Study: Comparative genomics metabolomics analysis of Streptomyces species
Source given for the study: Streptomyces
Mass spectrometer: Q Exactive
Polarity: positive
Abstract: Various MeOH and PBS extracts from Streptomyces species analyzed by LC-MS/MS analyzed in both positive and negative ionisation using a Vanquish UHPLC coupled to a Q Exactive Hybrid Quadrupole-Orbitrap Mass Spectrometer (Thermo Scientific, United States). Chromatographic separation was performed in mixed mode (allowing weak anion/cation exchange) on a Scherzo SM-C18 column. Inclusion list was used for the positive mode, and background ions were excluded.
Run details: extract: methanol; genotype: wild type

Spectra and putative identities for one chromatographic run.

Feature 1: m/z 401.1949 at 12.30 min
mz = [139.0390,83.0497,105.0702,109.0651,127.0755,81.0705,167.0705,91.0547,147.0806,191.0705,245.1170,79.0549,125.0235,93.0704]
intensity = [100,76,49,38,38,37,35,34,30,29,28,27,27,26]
annotation = ["C7H7O3+","C5H7O+","C8H9+","C7H9O+","C7H11O2+","C6H9+","C9H11O3+","C7H7+","C10H11O+","C11H11O3+","C15H17O3+ (loss of C8H12O3)","C6H7+","C6H5O3+","C7H9+"]
Interpretation: C23H29O6+; most likely C23H28O6 as [M+H]+. No structure assigned.

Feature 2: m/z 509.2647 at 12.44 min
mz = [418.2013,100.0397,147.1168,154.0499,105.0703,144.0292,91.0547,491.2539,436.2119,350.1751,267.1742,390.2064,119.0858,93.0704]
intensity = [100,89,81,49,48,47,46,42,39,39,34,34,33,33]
annotation = ["C26H28NO4+ (loss of C3H9NO2)","C4H6NO2+","C11H15+","C7H8NO3+","C8H9+","C5H6NO4+","C7H7+","C29H35N2O5+ (loss of H2O)","C26H30NO5+ (loss of C3H7NO)","C22H24NO3+ (loss of C7H13NO3)","C19H23O+","C25H28NO3+ (loss of C4H9NO3)","C9H11+","C7H9+"]
Interpretation: C29H37N2O6+; most likely C29H36N2O6 as [M+H]+. No structure assigned.

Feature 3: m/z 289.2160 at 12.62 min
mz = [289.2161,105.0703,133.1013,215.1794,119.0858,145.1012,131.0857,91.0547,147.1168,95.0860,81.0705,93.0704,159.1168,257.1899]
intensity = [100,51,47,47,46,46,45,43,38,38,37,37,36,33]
annotation = ["C19H29O2+ (precursor)","C8H9+ (loss of C11H20O2)","C10H13+ (loss of C9H16O2)","C16H23+ (loss of C3H6O2)","C9H11+ (loss of C10H18O2)","C11H13+ (loss of C8H16O2)","C10H11+ (loss of C9H18O2)","C7H7+ (loss of C12H22O2)","C11H15+ (loss of C8H14O2)","C7H11+ (loss of C12H18O2)","C6H9+","C7H9+ (loss of C12H20O2)","C12H15+ (loss of C7H14O2)","C18H25O+ (loss of CH4O)"]
Interpretation: The ion is C19H29O2+.

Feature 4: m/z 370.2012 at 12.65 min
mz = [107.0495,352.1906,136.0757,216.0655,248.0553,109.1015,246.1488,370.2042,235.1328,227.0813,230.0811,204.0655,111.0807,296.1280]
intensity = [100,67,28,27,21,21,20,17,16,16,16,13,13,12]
annotation = ["C7H7O+","C22H26NO3+ (loss of H2O)","C8H10NO+","C12H10NO3+ (loss of C10H18O)","","C8H13+","C15H20NO2+ (loss of C7H8O2)","C22H28NO4+ (precursor)","C14H19O3+ (loss of C8H9NO)","","C13H12NO3+ (loss of C9H16O)","C11H10NO3+ (loss of C11H18O)","C7H11O+","C18H18NO3+ (loss of C4H10O)"]
Interpretation: The ion is C22H28NO4+.

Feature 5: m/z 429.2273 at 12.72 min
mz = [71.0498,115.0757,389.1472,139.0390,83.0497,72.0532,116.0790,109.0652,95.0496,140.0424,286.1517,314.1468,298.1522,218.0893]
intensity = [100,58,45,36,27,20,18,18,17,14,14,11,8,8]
annotation = ["C4H7O+","C6H11O2+","","C7H7O3+","C5H7O+","","","C7H9O+","C6H7O+","","","","",""]
Interpretation: C25H33O6+; most likely C25H32O6 as [M+H]+. No structure assigned.
Ranked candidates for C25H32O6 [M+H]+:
COc1cc(=O)oc(C=CC=CC=CC2(C)CC3(C)OC(C)C(C)(O2)C3C(C)=O)c1C (0.10)
other (0.90)

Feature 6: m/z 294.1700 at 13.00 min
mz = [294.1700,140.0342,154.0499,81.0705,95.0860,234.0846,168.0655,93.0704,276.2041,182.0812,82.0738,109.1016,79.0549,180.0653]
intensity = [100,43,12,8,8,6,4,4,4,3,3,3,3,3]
annotation = ["C16H24NO4+ (precursor)","C6H6NO3+ (loss of C10H18O)","C7H8NO3+ (loss of C9H16O)","C6H9+","C7H11+ (loss of C9H13NO4)","","C8H10NO3+ (loss of C8H14O)","C7H9+","","C9H12NO3+ (loss of C7H12O)","","C8H13+ (loss of C8H11NO4)","C6H7+","C9H10NO3+ (loss of C7H14O)"]
Interpretation: The ion is C16H24NO4+.

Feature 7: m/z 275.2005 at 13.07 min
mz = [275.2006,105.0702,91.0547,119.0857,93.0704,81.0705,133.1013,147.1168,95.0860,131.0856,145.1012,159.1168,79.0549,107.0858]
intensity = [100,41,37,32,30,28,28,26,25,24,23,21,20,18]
annotation = ["C18H27O2+ (precursor)","C8H9+ (loss of C10H18O2)","C7H7+ (loss of C11H20O2)","C9H11+ (loss of C9H16O2)","C7H9+ (loss of C11H18O2)","C6H9+ (loss of C12H18O2)","C10H13+ (loss of C8H14O2)","C11H15+ (loss of C7H12O2)","C7H11+ (loss of C11H16O2)","C10H11+ (loss of C8H16O2)","C11H13+ (loss of C7H14O2)","C12H15+ (loss of C6H12O2)","C6H7+ (loss of C12H20O2)","C8H11+ (loss of C10H16O2)"]
Interpretation: The ion is C18H27O2+. Likely class: Fatty Acyls.

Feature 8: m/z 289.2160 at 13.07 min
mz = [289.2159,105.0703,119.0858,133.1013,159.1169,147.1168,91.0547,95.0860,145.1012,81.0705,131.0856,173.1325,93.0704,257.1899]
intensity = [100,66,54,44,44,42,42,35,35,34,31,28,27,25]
annotation = ["C19H29O2+ (precursor)","C8H9+ (loss of C11H20O2)","C9H11+ (loss of C10H18O2)","C10H13+ (loss of C9H16O2)","C12H15+ (loss of C7H14O2)","C11H15+ (loss of C8H14O2)","C7H7+ (loss of C12H22O2)","C7H11+ (loss of C12H18O2)","C11H13+ (loss of C8H16O2)","C6H9+","C10H11+ (loss of C9H18O2)","C13H17+ (loss of C6H12O2)","C7H9+ (loss of C12H20O2)","C18H25O+ (loss of CH4O)"]
Interpretation: The ion is C19H29O2+.

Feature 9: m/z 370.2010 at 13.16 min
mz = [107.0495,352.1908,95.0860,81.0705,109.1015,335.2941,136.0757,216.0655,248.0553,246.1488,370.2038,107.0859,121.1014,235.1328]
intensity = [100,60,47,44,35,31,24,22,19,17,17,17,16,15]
annotation = ["C7H7O+","C22H26NO3+ (loss of H2O)","C7H11+","C6H9+","C8H13+","","C8H10NO+","C12H10NO3+ (loss of C10H18O)","","C15H20NO2+ (loss of C7H8O2)","C22H28NO4+ (precursor)","C8H11+","C9H13+","C14H19O3+ (loss of C8H9NO)"]
Interpretation: The ion is C22H28NO4+.

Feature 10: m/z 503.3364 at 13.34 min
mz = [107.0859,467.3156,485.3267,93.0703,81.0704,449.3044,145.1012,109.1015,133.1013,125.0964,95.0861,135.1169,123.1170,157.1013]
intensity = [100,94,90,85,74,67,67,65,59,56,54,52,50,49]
annotation = ["C8H11+","C30H43O4+ (loss of 2 H2O)","C30H45O5+ (loss of H2O)","C7H9+","C6H9+","","C11H13+","C8H13+","C10H13+","C8H13O+","C7H11+","C10H15+","C9H15+","C12H13+"]
Interpretation: The ion is C30H47O6+.

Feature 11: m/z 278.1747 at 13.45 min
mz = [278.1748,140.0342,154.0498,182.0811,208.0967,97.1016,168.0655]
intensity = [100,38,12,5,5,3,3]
annotation = ["C16H24NO3+ (precursor)","C6H6NO3+ (loss of C10H18)","C7H8NO3+ (loss of C9H16)","C9H12NO3+ (loss of C7H12)","C11H14NO3+ (loss of C5H10)","","C8H10NO3+ (loss of C8H14)"]
Interpretation: Level 2: 2-hydroxy-6,6a,8,10-tetramethyl-6,7,8,9,10,10a-hexahydroisochromeno[4,3-c]pyridin-1-one | C16H23NO3 | [M+H]+ | CC1CC(C)C2c3c(ccn(O)c3=O)OC(C)C2(C)C1. (Organoheterocyclic compounds / Benzopyrans)

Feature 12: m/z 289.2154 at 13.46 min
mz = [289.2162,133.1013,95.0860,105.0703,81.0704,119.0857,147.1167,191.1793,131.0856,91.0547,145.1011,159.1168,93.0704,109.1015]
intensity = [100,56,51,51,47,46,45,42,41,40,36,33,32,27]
annotation = ["C19H29O2+ (precursor)","C10H13+ (loss of C9H16O2)","C7H11+ (loss of C12H18O2)","C8H9+ (loss of C11H20O2)","C6H9+","C9H11+ (loss of C10H18O2)","C11H15+ (loss of C8H14O2)","C14H23+ (loss of C5H6O2)","C10H11+ (loss of C9H18O2)","C7H7+ (loss of C12H22O2)","C11H13+ (loss of C8H16O2)","C12H15+ (loss of C7H14O2)","C7H9+ (loss of C12H20O2)","C8H13+ (loss of C11H16O2)"]
Interpretation: The ion is C19H29O2+.

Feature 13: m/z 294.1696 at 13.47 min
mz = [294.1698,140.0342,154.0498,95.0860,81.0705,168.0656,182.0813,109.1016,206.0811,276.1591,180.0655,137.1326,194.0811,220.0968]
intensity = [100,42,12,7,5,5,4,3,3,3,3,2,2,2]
annotation = ["C16H24NO4+ (precursor)","C6H6NO3+ (loss of C10H18O)","C7H8NO3+ (loss of C9H16O)","C7H11+ (loss of C9H13NO4)","C6H9+","C8H10NO3+ (loss of C8H14O)","C9H12NO3+ (loss of C7H12O)","C8H13+ (loss of C8H11NO4)","C11H12NO3+ (loss of C5H12O)","C16H22NO3+ (loss of H2O)","C9H10NO3+ (loss of C7H14O)","C10H17+ (loss of C6H7NO4)","C10H12NO3+ (loss of C6H12O)","C12H14NO3+ (loss of C4H10O)"]
Interpretation: The ion is C16H24NO4+.

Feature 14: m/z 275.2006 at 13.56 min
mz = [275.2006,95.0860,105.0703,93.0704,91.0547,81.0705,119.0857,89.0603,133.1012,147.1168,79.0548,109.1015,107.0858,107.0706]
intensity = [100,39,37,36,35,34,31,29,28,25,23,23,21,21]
annotation = ["C18H27O2+ (precursor)","C7H11+ (loss of C11H16O2)","C8H9+ (loss of C10H18O2)","C7H9+ (loss of C11H18O2)","C7H7+ (loss of C11H20O2)","C6H9+ (loss of C12H18O2)","C9H11+ (loss of C9H16O2)","","C10H13+ (loss of C8H14O2)","C11H15+ (loss of C7H12O2)","C6H7+ (loss of C12H20O2)","C8H13+ (loss of C10H14O2)","C8H11+ (loss of C10H16O2)",""]
Interpretation: The ion is C18H27O2+.

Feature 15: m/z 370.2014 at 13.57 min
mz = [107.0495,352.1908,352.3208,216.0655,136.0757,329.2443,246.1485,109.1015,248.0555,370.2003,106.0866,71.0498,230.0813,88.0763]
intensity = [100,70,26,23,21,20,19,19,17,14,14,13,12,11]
annotation = ["C7H7O+","C22H26NO3+ (loss of H2O)","","C12H10NO3+ (loss of C10H18O)","C8H10NO+","","C15H20NO2+ (loss of C7H8O2)","C8H13+","","C22H28NO4+ (precursor)","C4H12NO2+","C4H7O+","C13H12NO3+ (loss of C9H16O)","C4H10NO+"]
Interpretation: The ion is C22H28NO4+.

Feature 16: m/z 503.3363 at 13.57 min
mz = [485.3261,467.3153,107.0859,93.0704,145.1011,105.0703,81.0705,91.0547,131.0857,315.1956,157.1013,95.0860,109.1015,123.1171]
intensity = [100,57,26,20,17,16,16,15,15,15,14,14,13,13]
annotation = ["C30H45O5+ (loss of H2O)","C30H43O4+ (loss of 2 H2O)","C8H11+","C7H9+","C11H13+","C8H9+","C6H9+","C7H7+","C10H11+","C20H27O3+ (loss of C10H20O3)","C12H13+","C7H11+","C8H13+","C9H15+"]
Interpretation: The ion is C30H47O6+.

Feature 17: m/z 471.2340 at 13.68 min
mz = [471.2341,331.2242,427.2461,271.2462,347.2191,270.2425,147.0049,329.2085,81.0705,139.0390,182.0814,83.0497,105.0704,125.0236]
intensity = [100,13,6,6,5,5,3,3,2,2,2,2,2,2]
annotation = ["C25H36NaO7+ (precursor)","C19H32NaO3+ (loss of C6H4O4)","C24H36NaO5+ (loss of CO2)","","C19H32NaO4+ (loss of C6H4O3)","","C6H4NaO3+","C19H30NaO3+ (loss of C6H6O4)","C6H9+","C7H7O3+","","C5H7O+","C8H9+","C6H5O3+"]
Interpretation: C25H36NaO7+; most likely C25H36O7 as [M+Na]+. No structure assigned.

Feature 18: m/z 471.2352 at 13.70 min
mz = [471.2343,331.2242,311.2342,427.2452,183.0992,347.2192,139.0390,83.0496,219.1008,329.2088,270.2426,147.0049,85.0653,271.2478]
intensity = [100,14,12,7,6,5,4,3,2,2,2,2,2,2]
annotation = ["C25H36NaO7+ (precursor)","C19H32NaO3+ (loss of C6H4O4)","C20H32NaO+ (loss of C5H4O6)","C24H36NaO5+ (loss of CO2)","C8H16NaO3+","C19H32NaO4+ (loss of C6H4O3)","C7H7O3+","C5H7O+","","C19H30NaO3+ (loss of C6H6O4)","","C6H4NaO3+","C5H9O+",""]
Interpretation: C25H36NaO7+; most likely C25H36O7 as [M+Na]+. No structure assigned.

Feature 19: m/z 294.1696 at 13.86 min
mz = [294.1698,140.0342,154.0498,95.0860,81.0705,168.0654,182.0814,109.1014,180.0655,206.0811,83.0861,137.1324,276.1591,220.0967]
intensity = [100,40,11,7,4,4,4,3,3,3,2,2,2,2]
annotation = ["C16H24NO4+ (precursor)","C6H6NO3+ (loss of C10H18O)","C7H8NO3+ (loss of C9H16O)","C7H11+ (loss of C9H13NO4)","C6H9+","C8H10NO3+ (loss of C8H14O)","C9H12NO3+ (loss of C7H12O)","C8H13+ (loss of C8H11NO4)","C9H10NO3+ (loss of C7H14O)","C11H12NO3+ (loss of C5H12O)","C6H11+","C10H17+ (loss of C6H7NO4)","C16H22NO3+ (loss of H2O)","C12H14NO3+ (loss of C4H10O)"]
Interpretation: The ion is C16H24NO4+.

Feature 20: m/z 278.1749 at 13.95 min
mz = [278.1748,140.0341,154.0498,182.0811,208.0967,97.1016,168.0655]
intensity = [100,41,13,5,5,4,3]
annotation = ["C16H24NO3+ (precursor)","C6H6NO3+ (loss of C10H18)","C7H8NO3+ (loss of C9H16)","C9H12NO3+ (loss of C7H12)","C11H14NO3+ (loss of C5H10)","","C8H10NO3+ (loss of C8H14)"]
Interpretation: [M+H]+ of 2-hydroxy-6,6a,8,10-tetramethyl-6,7,8,9,10,10a-hexahydroisochromeno[4,3-c]pyridin-1-one (C16H23NO3); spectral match. CC1CC(C)C2c3c(ccn(O)c3=O)OC(C)C2(C)C1. Class: Benzopyrans.

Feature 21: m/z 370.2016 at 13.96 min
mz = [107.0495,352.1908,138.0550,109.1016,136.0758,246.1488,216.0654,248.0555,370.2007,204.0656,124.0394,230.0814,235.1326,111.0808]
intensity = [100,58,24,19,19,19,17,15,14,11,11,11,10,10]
annotation = ["C7H7O+","C22H26NO3+ (loss of H2O)","C7H8NO2+","C8H13+","C8H10NO+","C15H20NO2+ (loss of C7H8O2)","C12H10NO3+ (loss of C10H18O)","","C22H28NO4+ (precursor)","C11H10NO3+ (loss of C11H18O)","C6H6NO2+","C13H12NO3+ (loss of C9H16O)","C14H19O3+ (loss of C8H9NO)","C7H11O+"]
Interpretation: The ion is C22H28NO4+.

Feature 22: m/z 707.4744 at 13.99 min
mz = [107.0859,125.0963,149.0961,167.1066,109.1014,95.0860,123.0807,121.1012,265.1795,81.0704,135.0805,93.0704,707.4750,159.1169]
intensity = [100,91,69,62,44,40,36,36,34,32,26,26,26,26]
annotation = ["C8H11+","C8H13O+","C10H13O+","C10H15O2+","C8H13+","C7H11+","C8H11O+","C9H13+","C16H25O3+","C6H9+","C9H11O+","C7H9+","C40H67O10+ (precursor)","C12H15+"]
Interpretation: The ion is C40H67O10+.

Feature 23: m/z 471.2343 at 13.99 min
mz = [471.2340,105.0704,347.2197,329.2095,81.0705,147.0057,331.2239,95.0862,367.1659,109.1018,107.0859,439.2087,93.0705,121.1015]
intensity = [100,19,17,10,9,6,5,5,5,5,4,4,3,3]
annotation = ["C25H36NaO7+ (precursor)","C8H9+","C19H32NaO4+ (loss of C6H4O3)","C19H30NaO3+ (loss of C6H6O4)","C6H9+","C6H4NaO3+","C19H32NaO3+ (loss of C6H4O4)","C7H11+","","C8H13+","C8H11+","C24H32NaO6+ (loss of CH4O)","C7H9+","C9H13+"]
Interpretation: C25H36NaO7+; most likely C25H36O7 as [M+Na]+. No structure assigned.

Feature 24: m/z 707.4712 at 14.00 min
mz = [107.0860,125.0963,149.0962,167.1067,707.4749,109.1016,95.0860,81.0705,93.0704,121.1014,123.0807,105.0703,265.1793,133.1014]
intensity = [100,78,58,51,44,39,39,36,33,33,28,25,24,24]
annotation = ["C8H11+","C8H13O+","C10H13O+","C10H15O2+","C40H67O10+ (precursor)","C8H13+","C7H11+","C6H9+","C7H9+","C9H13+","C8H11O+","C8H9+","C16H25O3+","C10H13+"]
Interpretation: The ion is C40H67O10+.

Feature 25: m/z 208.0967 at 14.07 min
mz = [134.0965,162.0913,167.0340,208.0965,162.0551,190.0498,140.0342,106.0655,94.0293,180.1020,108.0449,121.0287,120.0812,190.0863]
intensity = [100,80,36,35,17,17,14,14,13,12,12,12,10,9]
annotation = ["C9H12N+ (loss of C2H2O3)","C10H12NO+ (loss of CH2O2)","","C11H14NO3+ (precursor)","C9H8NO2+ (loss of C2H6O)","","C6H6NO3+ (loss of C5H8)","C7H8N+ (loss of C4H6O3)","C5H4NO+ (loss of C6H10O2)","C10H14NO2+ (loss of CO)","C6H6NO+ (loss of C5H8O2)","C7H5O2+ (loss of C4H9NO)","C8H10N+ (loss of C3H4O3)","C11H12NO2+ (loss of H2O)"]
Interpretation: The ion is C11H14NO3+.
Ranked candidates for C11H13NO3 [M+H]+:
CC(C)C1C(=O)OCc2ccc(C=O)n21 (0.12)
other (0.88)

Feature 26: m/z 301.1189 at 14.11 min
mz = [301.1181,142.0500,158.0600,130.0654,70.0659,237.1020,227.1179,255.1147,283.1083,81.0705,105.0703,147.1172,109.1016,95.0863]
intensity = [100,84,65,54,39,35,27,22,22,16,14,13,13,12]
annotation = ["C16H17N2O4+ (precursor)","C6H8NO3+ (loss of C10H9NO)","C10H8NO+ (loss of C6H9NO3)","C9H8N+ (loss of C7H9NO4)","C4H8N+","C15H13N2O+ (loss of CH2O2 + H2O)","C14H15N2O+ (loss of C2H2O3)","","C16H15N2O3+ (loss of H2O)","C6H9+","C8H9+ (loss of C8H8N2O4)","","C8H13+ (loss of C8H4N2O4)","C7H11+"]
Interpretation: C16H17N2O4+; most likely C16H16N2O4 as [M+H]+. No structure assigned.

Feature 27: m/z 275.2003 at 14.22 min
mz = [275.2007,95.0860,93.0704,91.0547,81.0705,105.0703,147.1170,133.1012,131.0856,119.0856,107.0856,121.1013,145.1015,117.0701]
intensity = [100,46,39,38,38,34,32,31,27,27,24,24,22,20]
annotation = ["C18H27O2+ (precursor)","C7H11+ (loss of C11H16O2)","C7H9+ (loss of C11H18O2)","C7H7+ (loss of C11H20O2)","C6H9+ (loss of C12H18O2)","C8H9+ (loss of C10H18O2)","C11H15+ (loss of C7H12O2)","C10H13+ (loss of C8H14O2)","C10H11+ (loss of C8H16O2)","C9H11+ (loss of C9H16O2)","C8H11+ (loss of C10H16O2)","C9H13+ (loss of C9H14O2)","C11H13+ (loss of C7H14O2)","C9H9+ (loss of C9H18O2)"]
Interpretation: The ion is C18H27O2+. Likely class: Fatty Acyls.

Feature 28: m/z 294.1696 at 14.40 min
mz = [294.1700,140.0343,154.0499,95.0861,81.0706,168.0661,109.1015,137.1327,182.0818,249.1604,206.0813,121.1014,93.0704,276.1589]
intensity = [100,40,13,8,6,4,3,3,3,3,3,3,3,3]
annotation = ["C16H24NO4+ (precursor)","C6H6NO3+ (loss of C10H18O)","C7H8NO3+ (loss of C9H16O)","C7H11+ (loss of C9H13NO4)","C6H9+","C8H10NO3+ (loss of C8H14O)","C8H13+ (loss of C8H11NO4)","C10H17+ (loss of C6H7NO4)","C9H12NO3+ (loss of C7H12O)","","C11H12NO3+ (loss of C5H12O)","C9H13+ (loss of C7H11NO4)","C7H9+","C16H22NO3+ (loss of H2O)"]
Interpretation: The ion is C16H24NO4+.

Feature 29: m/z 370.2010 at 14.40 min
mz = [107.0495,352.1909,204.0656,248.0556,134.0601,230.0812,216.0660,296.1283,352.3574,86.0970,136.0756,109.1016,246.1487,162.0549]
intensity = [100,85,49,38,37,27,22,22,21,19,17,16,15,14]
annotation = ["C7H7O+","C22H26NO3+ (loss of H2O)","C11H10NO3+ (loss of C11H18O)","","C8H8NO+","C13H12NO3+ (loss of C9H16O)","C12H10NO3+ (loss of C10H18O)","C18H18NO3+ (loss of C4H10O)","","C5H12N+","C8H10NO+","C8H13+","C15H20NO2+ (loss of C7H8O2)","C9H8NO2+"]
Interpretation: The ion is C22H28NO4+.

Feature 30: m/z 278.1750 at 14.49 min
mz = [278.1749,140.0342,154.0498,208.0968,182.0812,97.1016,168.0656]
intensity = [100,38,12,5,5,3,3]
annotation = ["C16H24NO3+ (precursor)","C6H6NO3+ (loss of C10H18)","C7H8NO3+ (loss of C9H16)","C11H14NO3+ (loss of C5H10)","C9H12NO3+ (loss of C7H12)","","C8H10NO3+ (loss of C8H14)"]
Interpretation: [M+H]+, C16H23NO3, CC1CC(C)C2c3c(ccn(O)c3=O)OC(C)C2(C)C1, 2-hydroxy-6,6a,8,10-tetramethyl-6,7,8,9,10,10a-hexahydroisochromeno[4,3-c]pyridin-1-one [level 2]. (Organoheterocyclic compounds > Benzopyrans)
